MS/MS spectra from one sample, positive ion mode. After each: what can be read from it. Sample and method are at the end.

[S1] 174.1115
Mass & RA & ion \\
72.081 & 100 & C4H10N+ \\
85.029 & 24 & C4H5O2+ (loss of C4H11NO) \\
86.096 & 67 & C5H12N+ (loss of C3H4O3) \\
118.086 & 67 & C5H12NO2+ (loss of C3H4O) \\
128.071 & 26 & C6H10NO2+ (loss of C2H6O) \\
128.107 & 29 & C7H14NO+ (loss of CH2O2) \\
128.951 & 26 &  \\
129.102 & 76 &  \\
156.065 & 20 &  \\
174.112 & 72 & precursor \\
Annotation: Ion C8H16NO3+, likely [M+H]+ of C8H15NO3; structure open. Class: Carboxylic acids and derivatives. (p = 0.97). Eluted at 0.4 min.

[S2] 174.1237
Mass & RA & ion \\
72.081 & 43 & C4H10N+ \\
85.029 & 23 & C4H5O2+ (loss of C3H11N3) \\
86.096 & 100 & C5H12N+ (loss of C2H4N2O2) \\
115.087 & 29 & C5H11N2O+ (loss of C2H5NO) \\
118.086 & 35 & C5H12NO2+ (loss of C2H4N2) \\
128.951 & 35 &  \\
129.102 & 42 & C6H13N2O+ (loss of CH3NO) \\
132.102 & 25 & C6H14NO2+ (loss of CH2N2) \\
157.097 & 23 & C7H13N2O2+ (loss of NH3) \\
174.125 & 36 & precursor \\
Annotation: Ion C7H16N3O2+, likely [M+H]+ of C7H15N3O2; structure open. Class: Carboxylic acids and derivatives. (p = 0.91). Eluted at 0.4 min.
Candidates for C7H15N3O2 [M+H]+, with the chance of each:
  12% CN=C(NC)NCCCC(=O)O (in silico)
  88% none of these

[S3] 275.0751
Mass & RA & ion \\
70.065 & 22 & C4H8N+ \\
72.081 & 10 & C4H10N+ \\
86.097 & 13 &  \\
112.076 & 32 & C6H10NO+ \\
138.055 & 14 & C7H8NO2+ \\
143.118 & 15 &  \\
159.028 & 100 & C5H4N4NaO+ \\
160.032 & 6 &  \\
230.139 & 7 &  \\
258.133 & 7 &  \\
Annotation: Ion C10H12N4NaO4+, likely [M+Na]+ of C10H12N4O4; structure open. (p = 0.92). Eluted at 0.4 min.
Candidates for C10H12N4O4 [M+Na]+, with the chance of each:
  28% Deoxyinosine, O=c1[nH]cnc2c1ncn2C1CC(O)C(CO)O1
  72% none of these

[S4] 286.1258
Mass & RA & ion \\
70.065 & 100 & C4H8N+ \\
72.081 & 31 & C4H10N+ \\
112.051 & 97 &  \\
116.071 & 46 & C5H10NO2+ \\
136.062 & 61 &  \\
153.041 & 100 &  \\
169.134 & 37 &  \\
187.108 & 29 &  \\
196.094 & 41 & C8H15NNaO3+ (loss of C3H6O3) \\
286.126 & 98 & precursor \\
Annotation: Composition C11H21NNaO6+; not identified further. Another ion of the same compound would help confirm this. (p = 0.92). Eluted at 0.5 min.

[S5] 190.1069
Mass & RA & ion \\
72.081 & 26 & C4H10N+ \\
86.097 & 57 & C5H12N+ \\
88.039 & 15 & C3H6NO2+ \\
98.096 & 8 & C6H12N+ (loss of C2H4O4) \\
102.055 & 8 & C4H8NO2+ (loss of C4H8O2) \\
128.951 & 12 &  \\
144.102 & 100 & C7H14NO2+ (loss of CH2O2) \\
144.138 & 9 &  \\
145.105 & 8 &  \\
146.961 & 8 &  \\
Annotation: Composition C8H16NO4+; not identified further. Class: Carboxylic acids and derivatives. (p = 1.00). Eluted at 0.5 min.

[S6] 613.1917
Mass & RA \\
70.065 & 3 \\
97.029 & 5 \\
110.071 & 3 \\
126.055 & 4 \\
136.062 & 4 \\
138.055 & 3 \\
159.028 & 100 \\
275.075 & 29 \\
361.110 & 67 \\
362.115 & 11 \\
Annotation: Unknown. Eluted at 0.5 min.

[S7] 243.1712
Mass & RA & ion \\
70.065 & 8 & C4H8N+ \\
81.034 & 6 & C5H5O+ \\
84.081 & 8 & C5H10N+ \\
86.097 & 8 & C5H12N+ \\
99.044 & 14 & C5H7O2+ \\
117.055 & 27 & C5H9O3+ \\
127.050 & 100 & C5H7N2O2+ \\
162.055 & 7 &  \\
198.112 & 36 & C10H16NO3+ (loss of C2H7N) \\
243.170 & 28 & precursor \\
Annotation: Composition C12H23N2O3+; not identified further. (p = 0.98). Eluted at 0.5 min.

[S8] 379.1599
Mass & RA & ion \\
70.065 & 14 & C4H8N+ \\
72.081 & 15 & C4H10N+ \\
84.081 & 18 & C5H10N+ \\
86.096 & 16 & C5H12N+ \\
154.047 & 11 & C5H9NNaO3+ \\
236.101 & 17 & C9H15N3NaO3+ \\
264.094 & 13 & C10H15N3NaO4+ \\
265.079 & 17 & C10H14N2NaO5+ \\
282.106 & 80 & C10H17N3NaO5+ (loss of C5H7NO) \\
379.159 & 100 & precursor \\
Annotation: Ion C15H24N4NaO6+, likely [M+Na]+ of C15H24N4O6; structure open. (p = 0.96). Eluted at 0.6 min.

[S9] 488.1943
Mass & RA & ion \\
69.034 & 18 & C4H5O+ \\
70.065 & 13 &  \\
73.029 & 21 & C3H5O2+ \\
85.029 & 18 & C4H5O2+ \\
86.097 & 14 &  \\
97.028 & 100 & C5H5O2+ \\
115.039 & 87 & C5H7O3+ \\
157.050 & 29 & C7H9O4+ \\
175.060 & 47 & C7H11O5+ \\
211.060 & 22 & C10H11O5+ \\
Annotation: Ion C18H34NO14+, likely [M+NH4]+ of C18H30O14; structure open. Class: Organooxygen compounds. (p = 0.98). Eluted at 0.6 min.

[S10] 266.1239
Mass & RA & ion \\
70.065 & 7 & C4H8N+ \\
84.081 & 10 & C5H10N+ \\
86.096 & 13 & C5H12N+ \\
117.055 & 8 & C5H9O3+ \\
120.044 & 22 & C7H6NO+ \\
122.071 & 13 & C6H8N3+ \\
149.032 & 11 & C5H3N5O+• \\
150.077 & 100 & C6H8N5+ \\
151.082 & 7 &  \\
176.016 & 7 &  \\
Annotation: Ion C11H16N5O3+, likely [M+H]+ of C11H15N5O3; structure open. Class: Purine nucleosides. (p = 0.96). Eluted at 0.6 min.

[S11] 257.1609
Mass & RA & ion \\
70.065 & 24 & C4H8N+ \\
72.081 & 13 & C4H10N+ \\
74.024 & 17 & C2H4NO2+ \\
84.081 & 11 & C5H10N+ \\
86.097 & 18 & C5H12N+ \\
100.076 & 14 & C5H10NO+ \\
116.071 & 16 & C5H10NO2+ \\
197.128 & 43 & C10H17N2O2+ (loss of CH4N2O) \\
198.112 & 100 & C10H16NO3+ (loss of CH5N3) \\
257.161 & 97 & precursor \\
Annotation: Ion C11H21N4O3+, likely [M+H]+ of C11H20N4O3; structure open. Class: Carboxylic acids and derivatives. (p = 0.93). Eluted at 0.6 min.
Candidates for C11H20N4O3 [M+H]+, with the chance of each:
  12% N=C(N)NCCCCC(=O)N1CCCC1C(=O)O (in silico)
  88% none of these

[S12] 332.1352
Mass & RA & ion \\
70.065 & 9 &  \\
72.081 & 39 &  \\
85.029 & 21 & C4H5O2+ \\
86.097 & 100 &  \\
127.038 & 10 & C6H7O3+ \\
145.049 & 12 & C6H9O4+ \\
149.060 & 47 & C9H9O2+ \\
185.165 & 53 &  \\
213.160 & 19 &  \\
215.139 & 14 &  \\
Annotation: Composition C14H22NO8+; not identified further. (p = 0.99). Eluted at 0.7 min.

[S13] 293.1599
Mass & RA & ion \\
70.065 & 100 & C4H8N+ \\
72.081 & 11 & C4H10N+ \\
84.045 & 9 & C4H6NO+ \\
86.096 & 11 & C5H12N+ \\
112.087 & 57 & C5H10N3+ \\
120.081 & 20 & C8H10N+ \\
191.118 & 8 & C11H15N2O+ \\
234.076 & 13 &  \\
276.133 & 12 & C14H18N3O3+ (loss of NH3) \\
293.159 & 29 & precursor \\
Annotation: Formula C14H20N4O3 ([M+H]+), rings plus double bonds: 7. No structure assigned. Eluted at 0.9 min.

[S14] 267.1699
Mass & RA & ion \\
72.081 & 71 & C4H10N+ \\
74.060 & 67 & C3H8NO+ \\
113.964 & 27 &  \\
120.081 & 27 & C8H10N+ \\
136.062 & 22 &  \\
137.060 & 43 & C8H9O2+ \\
166.087 & 36 & C9H12NO2+ \\
179.070 & 20 & C10H11O3+ (loss of C4H12N2) \\
250.143 & 100 & C14H20NO3+ (loss of NH3) \\
267.170 & 75 & precursor \\
Annotation: Ion C14H23N2O3+, likely [M+H]+ of C14H22N2O3; structure open. Class: Phenols. (p = 0.96). Eluted at 1.1 min.
Candidates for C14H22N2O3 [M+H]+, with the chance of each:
  51% COc1cc(CCC(=O)NCCCCN)ccc1O
  4% COc1ccc(CCC(=O)NCCCCN)cc1O (in silico)
  45% none of these

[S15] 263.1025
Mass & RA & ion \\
86.096 & 29 &  \\
144.080 & 16 & C10H10N+ \\
146.060 & 19 & C9H8NO+ \\
156.081 & 20 & C11H10N+ \\
160.076 & 26 & C10H10NO+ \\
182.059 & 20 & C12H8NO+ (loss of CH7NO3) \\
188.070 & 39 & C11H10NO2+ (loss of C2H5NO2) \\
200.070 & 18 & C12H10NO2+ (loss of CH5NO2) \\
202.086 & 100 & C12H12NO2+ (loss of CH3NO2) \\
246.076 & 77 & C13H12NO4+ (loss of NH3) \\
Annotation: Ion C13H15N2O4+, likely [M+H]+ of C13H14N2O4; structure open. (p = 0.83). Eluted at 1.2 min.
Candidates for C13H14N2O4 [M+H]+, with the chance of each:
  10% 2-(1H-indol-3-ylmethylamino)butanedioic acid, O=C(O)CC(NCc1c[nH]c2ccccc12)C(=O)O
  90% none of these

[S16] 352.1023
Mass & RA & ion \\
72.081 & 15 & C4H10N+ \\
86.096 & 17 & C5H12N+ \\
120.081 & 29 & C8H10N+ \\
127.039 & 11 & C6H7O3+ \\
136.076 & 14 & C8H10NO+ \\
143.118 & 11 &  \\
162.055 & 100 & C9H8NO2+ \\
190.049 & 22 & C10H8NO3+ \\
208.060 & 11 & C10H10NO4+ \\
235.108 & 15 &  \\
Annotation: Composition C16H18NO8+; not identified further. (p = 0.99). Eluted at 1.3 min.

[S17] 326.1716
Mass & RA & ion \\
70.065 & 100 & C4H8N+ \\
84.081 & 7 & C5H10N+ \\
86.096 & 28 & C5H12N+ \\
116.071 & 13 & C5H10NO2+ \\
120.081 & 7 & C8H10N+ \\
183.149 & 15 & C10H19N2O+ \\
211.108 & 16 & C10H15N2O3+ \\
213.124 & 27 & C10H17N2O3+ \\
309.144 & 17 & C15H21N2O5+ (loss of NH3) \\
326.170 & 15 & precursor \\
Annotation: Ion C15H24N3O5+, likely [M+H]+ of C15H23N3O5; structure open. (p = 0.97). Eluted at 1.4 min.

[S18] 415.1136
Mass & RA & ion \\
70.065 & 3 &  \\
72.081 & 2 &  \\
86.096 & 2 &  \\
116.071 & 1 &  \\
129.102 & 1 &  \\
162.055 & 89 & C9H8NO2+ \\
163.058 & 7 &  \\
190.050 & 7 & C10H8NO3+ \\
208.060 & 100 & C10H10NO4+ \\
209.064 & 12 &  \\
Annotation: Composition C20H19N2O8+; not identified further. (p = 0.98). Eluted at 1.6 min.

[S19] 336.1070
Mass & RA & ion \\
70.065 & 18 & C4H8N+ \\
72.081 & 18 & C4H10N+ \\
84.081 & 16 & C5H10N+ \\
86.096 & 31 & C5H12N+ \\
120.081 & 14 & C8H10N+ \\
127.039 & 13 & C6H7O3+ \\
146.060 & 100 & C9H8NO+ \\
174.055 & 26 & C10H8NO2+ \\
206.118 & 28 & C12H16NO2+ \\
234.124 & 13 & C14H18O3+• \\
Annotation: Composition C16H18NO7+; not identified further. (p = 1.00). Eluted at 1.7 min.
Candidates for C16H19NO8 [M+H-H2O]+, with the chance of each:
  8% 2-oxindole-3-acetyl-glucose, O=C(CC1C(=O)Nc2ccccc21)OC1OC(CO)C(O)C(O)C1O
  5% O=C(CC1C(=O)Nc2ccccc21)OCC1OC(O)C(O)C(O)C1O (in silico)
  87% none of these

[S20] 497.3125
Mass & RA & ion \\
70.066 & 25 & C4H8N+ \\
84.081 & 27 & C5H10N+ \\
98.096 & 22 & C6H12N+ \\
112.112 & 44 & C7H14N+ \\
129.139 & 39 & C7H17N2+ \\
147.044 & 25 & C9H7O2+ \\
204.102 & 19 & C12H14NO2+ \\
362.245 & 20 &  \\
377.254 & 28 & C20H33N4O3+ \\
497.313 & 100 & precursor \\
Annotation: Ion C28H41N4O4+, likely [M+H]+ of C28H40N4O4; structure open. (p = 0.90). Eluted at 1.7 min.
Candidates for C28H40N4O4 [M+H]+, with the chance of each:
  20% O=C1CC(c2ccc(O)cc2)NCCCNCCCCN(C(=O)CCc2ccc(O)cc2)CCCN1 (in silico)
  80% none of these

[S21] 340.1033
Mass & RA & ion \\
70.065 & 56 & C4H8N+ \\
72.081 & 28 & C4H10N+ \\
84.081 & 28 & C5H10N+ \\
86.097 & 46 & C5H12N+ \\
116.070 & 24 & C5H10NO2+ \\
120.081 & 18 & C8H10N+ \\
162.055 & 100 & C9H8NO2+ \\
177.054 & 80 & C10H9O3+ \\
190.050 & 31 & C10H8NO3+ \\
208.061 & 45 & C10H10NO4+ \\
Annotation: Ion C15H18NO8+, likely [M+H]+ of C15H17NO8; structure open. (p = 0.95). Eluted at 1.8 min.

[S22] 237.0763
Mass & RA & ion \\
79.054 & 19 & C6H7+ \\
149.059 & 16 & C9H9O2+ (loss of C3H4O3) \\
163.075 & 21 & C10H11O2+ (loss of C2H2O3) \\
173.060 & 14 & C11H9O2+ (loss of CH2O2 + H2O) \\
177.018 & 15 & C9H5O4+ (loss of C3H8O) \\
177.055 & 18 & C10H9O3+ (loss of C2H4O2) \\
191.070 & 22 & C11H11O3+ (loss of CH2O2) \\
219.065 & 100 & C12H11O4+ (loss of H2O) \\
220.069 & 19 &  \\
237.076 & 66 & precursor \\
Annotation: Ion C12H13O5+; neutral C12H12O5, RDBE 7; structure open. Eluted at 1.8 min.

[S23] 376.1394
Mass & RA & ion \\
70.065 & 59 & C4H8N+ \\
72.081 & 50 & C4H10N+ \\
86.097 & 100 & C5H12N+ \\
116.071 & 31 & C5H10NO2+ \\
164.107 & 40 & C10H14NO+ \\
200.128 & 56 &  \\
295.096 & 91 & C18H15O4+ (loss of CH7NO3) \\
312.123 & 43 & C18H18NO4+ (loss of CH2O2 + H2O) \\
323.197 & 86 &  \\
330.134 & 43 & C18H20NO5+ (loss of CH2O2) \\
Annotation: Composition C19H22NO7+; not identified further. (p = 0.98). Eluted at 2.0 min.

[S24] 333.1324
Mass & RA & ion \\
72.081 & 10 &  \\
123.044 & 100 & C7H7O2+ \\
124.047 & 8 &  \\
137.060 & 14 & C8H9O2+ \\
149.060 & 22 & C9H9O2+ \\
161.060 & 17 & C10H9O2+ \\
175.076 & 11 & C11H11O2+ \\
187.075 & 11 & C12H11O2+ \\
279.101 & 8 & C18H15O3+ (loss of 3 H2O) \\
297.111 & 31 & C18H17O4+ (loss of 2 H2O) \\
Annotation: Ion C18H21O6+, likely [M+H]+ of C18H20O6; structure open. (p = 0.98). Eluted at 2.0 min.

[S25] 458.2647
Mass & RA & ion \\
70.065 & 43 & C4H8N+ \\
72.081 & 100 & C4H10N+ \\
86.097 & 55 & C5H12N+ \\
116.071 & 12 & C5H10NO2+ \\
120.081 & 14 & C8H10N+ \\
205.133 & 12 & C12H17N2O+ \\
206.118 & 74 & C12H16NO2+ \\
221.129 & 12 & C12H17N2O2+ \\
222.113 & 56 & C12H16NO3+ \\
458.265 & 67 & precursor \\
Annotation: Ion C25H36N3O5+, likely [M+H]+ of C25H35N3O5; structure open. Class: Phenols. (p = 0.92). Eluted at 2.1 min.

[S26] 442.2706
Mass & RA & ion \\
72.081 & 49 & C4H10N+ \\
107.049 & 13 & C7H7O+ \\
205.134 & 18 & C12H17N2O+ \\
206.118 & 100 & C12H16NO2+ \\
207.121 & 13 &  \\
220.133 & 8 & C13H18NO2+ \\
276.207 & 7 & C16H26N3O+ \\
277.189 & 8 & C16H25N2O2+ \\
425.244 & 7 & C25H33N2O4+ (loss of NH3) \\
442.270 & 57 & precursor \\
Annotation: Ion C25H36N3O4+, likely [M+H]+ of C25H35N3O4; structure open. Class: Phenols. (p = 0.96). Eluted at 2.3 min.
Candidates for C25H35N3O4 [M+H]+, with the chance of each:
  17% NCCCCN(CCCNC(=O)CCc1ccc(O)cc1)C(=O)CCc1ccc(O)cc1 (in silico)
  3% O=C(CCc1ccc(O)cc1)NCCCCNCCCNC(=O)CCc1ccc(O)cc1 (in silico)
  80% none of these

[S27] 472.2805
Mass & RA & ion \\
70.065 & 21 & C4H8N+ \\
72.081 & 100 & C4H10N+ \\
86.097 & 36 & C5H12N+ \\
116.070 & 12 & C5H10NO2+ \\
137.060 & 17 & C8H9O2+ \\
205.134 & 13 & C12H17N2O+ \\
206.118 & 79 & C12H16NO2+ \\
235.144 & 15 & C13H19N2O2+ \\
236.128 & 79 & C13H18NO3+ \\
472.280 & 82 & precursor \\
Annotation: Ion C26H38N3O5+, likely [M+H]+ of C26H37N3O5; structure open. Class: Phenols. (p = 0.94). Eluted at 2.3 min.
Candidates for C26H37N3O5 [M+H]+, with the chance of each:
  12% COc1cc(CCC(=O)NCCCN(CCCCN)C(=O)CCc2ccc(O)cc2)ccc1O (in silico)
  5% COc1cc(CCC(=O)N(CCCCN)CCCNC(=O)CCc2ccc(O)cc2)ccc1O (in silico)
  83% none of these

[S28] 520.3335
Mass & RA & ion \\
70.066 & 20 &  \\
72.081 & 10 &  \\
84.081 & 5 &  \\
86.097 & 17 &  \\
87.044 & 7 & C4H7O2+ \\
89.060 & 100 & C4H9O2+ \\
116.070 & 6 &  \\
133.086 & 59 & C6H13O3+ \\
177.112 & 17 & C8H17O4+ \\
503.305 & 6 & C22H47O12+ (loss of NH3) \\
Annotation: Composition C22H50NO12+; not identified further. Class: Organooxygen compounds. (p = 0.98). Eluted at 2.4 min.

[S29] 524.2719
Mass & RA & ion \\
70.066 & 81 & C4H8N+ \\
72.081 & 41 & C4H10N+ \\
84.081 & 23 & C5H10N+ \\
86.097 & 68 & C5H12N+ \\
110.071 & 21 & C5H8N3+ \\
116.071 & 27 & C5H10NO2+ \\
120.081 & 24 & C8H10N+ \\
129.102 & 29 & C6H13N2O+ \\
136.075 & 18 & C8H10NO+ \\
524.273 & 100 & precursor \\
Annotation: Ion C27H39N3NaO6+, likely [M+Na]+ of C27H39N3O6; structure open. Another ion of the same compound would help confirm this. (p = 0.90). Eluted at 2.4 min.

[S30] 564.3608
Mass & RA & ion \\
70.066 & 21 &  \\
72.081 & 17 &  \\
84.045 & 8 &  \\
86.097 & 34 &  \\
87.044 & 7 & C4H7O2+ \\
89.060 & 100 & C4H9O2+ \\
116.071 & 10 &  \\
120.081 & 15 &  \\
133.086 & 57 & C6H13O3+ \\
177.113 & 16 & C8H17O4+ \\
Annotation: Composition C24H54NO13+; not identified further. Class: Organooxygen compounds. (p = 1.00). Eluted at 2.5 min.

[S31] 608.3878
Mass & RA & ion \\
70.066 & 18 &  \\
72.081 & 14 &  \\
86.097 & 25 &  \\
87.044 & 10 & C4H7O2+ \\
89.060 & 100 & C4H9O2+ \\
116.071 & 17 &  \\
120.081 & 14 &  \\
133.086 & 59 & C6H13O3+ \\
177.113 & 17 & C8H17O4+ \\
263.139 & 12 &  \\
Annotation: Composition C26H58NO14+; not identified further. Class: Organooxygen compounds. (p = 1.00). Eluted at 2.5 min.

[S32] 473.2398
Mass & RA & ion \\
70.065 & 100 & C4H8N+ \\
72.081 & 18 & C4H10N+ \\
84.081 & 6 & C5H10N+ \\
86.097 & 45 & C5H12N+ \\
89.060 & 6 &  \\
116.071 & 16 & C5H10NO2+ \\
183.113 & 12 & C9H15N2O2+ \\
211.108 & 42 & C10H15N2O3+ \\
313.157 & 5 &  \\
358.177 & 5 & C19H24N3O4+ \\
Annotation: Ion C24H33N4O6+, likely [M+H]+ of C24H32N4O6; structure open. (p = 0.91). Eluted at 2.6 min.

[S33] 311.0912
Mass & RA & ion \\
107.049 & 27 & C7H7O+ \\
145.065 & 10 & C10H9O+ \\
228.048 & 66 &  \\
229.054 & 26 &  \\
247.075 & 100 & C17H11O2+ (loss of CH2O2 + H2O) \\
248.079 & 21 &  \\
249.091 & 14 & C17H13O2+ (loss of CH2O3) \\
265.086 & 33 & C17H13O3+ (loss of CH2O2) \\
293.081 & 19 & C18H13O4+ (loss of H2O) \\
311.091 & 75 & precursor \\
Annotation: Composition C18H15O5+; not identified further. (p = 0.99). Eluted at 2.7 min.

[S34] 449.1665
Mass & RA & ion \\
70.065 & 8 & C4H8N+ \\
72.081 & 2 & C4H10N+ \\
86.096 & 12 & C5H12N+ \\
110.071 & 1 &  \\
116.070 & 4 & C5H10NO2+ \\
118.087 & 1 & C5H12NO2+ \\
120.080 & 5 & C8H10N+ \\
162.055 & 1 & C9H8NO2+ \\
178.087 & 2 & C10H12NO2+ \\
449.168 & 100 & precursor \\
Annotation: Ion C23H26N2NaO6+, likely [M+Na]+ of C23H26N2O6; structure open. Another ion of the same compound would help confirm this. (p = 0.93). Eluted at 2.9 min.

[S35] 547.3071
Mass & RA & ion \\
70.065 & 9 & C4H8N+ \\
86.096 & 37 & C5H12N+ \\
116.071 & 27 & C5H10NO2+ \\
178.086 & 100 & C10H12NO2+ \\
178.122 & 29 & C11H16NO+ \\
179.090 & 12 &  \\
229.155 & 17 & C11H21N2O3+ \\
291.170 & 48 & C16H23N2O3+ \\
292.174 & 8 &  \\
319.165 & 44 & C17H23N2O4+ \\
Annotation: Ion C28H43N4O7+, likely [M+H]+ of C28H42N4O7; structure open. (p = 0.94). Eluted at 3.0 min.

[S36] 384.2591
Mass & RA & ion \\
59.050 & 85 & C3H7O+ \\
74.097 & 5 &  \\
103.075 & 19 & C5H11O2+ \\
117.054 & 4 & C5H9O3+ \\
117.091 & 7 & C6H13O2+ \\
131.070 & 100 & C6H11O3+ \\
132.073 & 7 &  \\
189.112 & 5 & C9H17O4+ \\
311.079 & 5 &  \\
367.232 & 4 & C17H35O8+ (loss of NH3) \\
Annotation: Ion C17H38NO8+, likely [M+NH4]+ of C17H34O8; structure open. (p = 0.98). Eluted at 3.1 min.

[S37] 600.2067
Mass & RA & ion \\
70.065 & 11 &  \\
86.096 & 24 &  \\
116.070 & 18 &  \\
137.060 & 100 & C8H9O2+ \\
149.060 & 25 & C9H9O2+ \\
411.108 & 49 & C22H19O8+ \\
412.113 & 18 &  \\
529.146 & 19 & C30H25O9+ (loss of H9NO3) \\
547.161 & 43 & C30H27O10+ (loss of 2 H2O + NH3) \\
548.163 & 10 &  \\
Annotation: Composition C30H34NO12+; not identified further. (p = 0.94). Eluted at 3.3 min.

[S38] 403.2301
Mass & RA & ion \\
93.070 & 1 &  \\
95.085 & 1 &  \\
116.071 & 1 &  \\
118.050 & 1 &  \\
167.070 & 1 &  \\
206.055 & 3 &  \\
228.049 & 2 &  \\
331.209 & 76 & C15H32NaO6+ (loss of C3H4O2) \\
332.213 & 14 &  \\
403.230 & 100 & precursor \\
Annotation: Ion C18H36NaO8+, likely [M+Na]+ of C18H36O8; structure open. (p = 0.96). Eluted at 3.3 min.
Candidates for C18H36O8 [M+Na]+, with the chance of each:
  24% CCC(C)COCCOCCOCCOCCOCCOCCC(=O)O
  23% CC(O)COC(C)COC(C)COC(C)COC(C)COCCC(=O)O
  4% CCCCCOCCOCCOCCOCCOCCOCCC(=O)O
  49% none of these

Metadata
Organism: Mus musculus
MS platform: Q Exactive
Sample metadata: strain: C57BL/6N; material: feces; method: C18 UHPLC, Q Exactive, positive mode
Dataset: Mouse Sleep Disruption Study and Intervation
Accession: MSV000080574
